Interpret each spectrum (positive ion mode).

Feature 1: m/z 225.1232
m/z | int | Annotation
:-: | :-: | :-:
225.1223 | 15.4 | C11H17N2O3+ (precursor)
207.1112 | 2.5 | 
207.0551 | 14.0 | 
197.1283 | 29.3 | C10H17N2O2+ loss of CO
179.0601 | 4.5 | 
169.1341 | 2.0 | 
141.0659 | 3.5 | 
129.0658 | 10.3 | C5H9N2O2+ loss of C6H8O
86.0968 | 100.0 | C5H12N+
84.0448 | 57.4 | C4H6NO+
70.0657 | 2.7 | 
69.0704 | 3.4 | 
Ion formula C11H17N2O3+; adduct and structure open. Likely class: Carboxylic acids and derivatives. Confidence 1.00. RT = 0.7 min

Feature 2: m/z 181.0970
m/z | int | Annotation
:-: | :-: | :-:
181.0968 | 100.0 | C9H13N2O2+ (precursor)
163.0864 | 27.0 | C9H11N2O+ loss of H2O
153.1387 | 5.6 | 
153.1021 | 38.7 | C8H13N2O+ loss of CO
151.0862 | 3.2 | C8H11N2O+ loss of CH2O
150.0783 | 3.1 | 
145.0759 | 10.6 | C9H9N2+ loss of 2 H2O
140.0901 | 1.6 | 
135.0914 | 24.1 | C8H11N2+ loss of CH2O2
133.0760 | 19.0 | C8H9N2+ loss of CH4O2
125.1070 | 2.7 | 
125.0709 | 13.9 | C6H9N2O+ loss of C3H4O
124.1122 | 1.6 | 
122.0841 | 10.8 | C7H10N2+•
121.0757 | 18.1 | C7H9N2+ loss of C2H4O2
121.0647 | 71.8 | C8H9O+ loss of CH4N2O
109.0763 | 5.4 | C6H9N2+ loss of C3H4O2
107.0603 | 3.3 | C6H7N2+ loss of C3H6O2
93.0702 | 4.7 | C7H9+ loss of C2H4N2O2
84.0447 | 1.6 | 
82.0656 | 4.0 | C5H8N+ loss of C4H5NO2
70.0657 | 23.9 | C4H8N+
69.0705 | 1.7 | 
56.0500 | 2.4 | 
Ion formula C9H13N2O2+; adduct and structure open. May be an in-source fragment. Confidence 0.98. RT = 0.7 min

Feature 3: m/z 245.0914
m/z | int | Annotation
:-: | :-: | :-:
245.0918 | 13.8 | C13H13N2O3+ (precursor)
203.0813 | 58.1 | C11H11N2O2+ loss of C2H2O
181.0969 | 51.6 | 
175.0864 | 71.7 | C10H11N2O+ loss of C3H2O2
158.0600 | 13.4 | C10H8NO+ loss of C3H5NO2
157.0759 | 21.6 | C10H9N2+ loss of C3H4O3
147.0916 | 10.6 | C9H11N2+ loss of C4H2O3
130.0651 | 46.4 | C9H8N+
125.0709 | 5.8 | C6H9N2O+
120.0810 | 8.2 | C8H10N+
91.0546 | 100.0 | C7H7+
86.0968 | 3.1 | 
70.0657 | 5.7 | C4H8N+
Ion formula C13H13N2O3+; adduct and structure open. May be an in-source fragment. Confidence 0.99. RT = 0.7 min

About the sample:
Sample origin: Streptomyces sp.
MS platform: Q Exactive HF
Dataset: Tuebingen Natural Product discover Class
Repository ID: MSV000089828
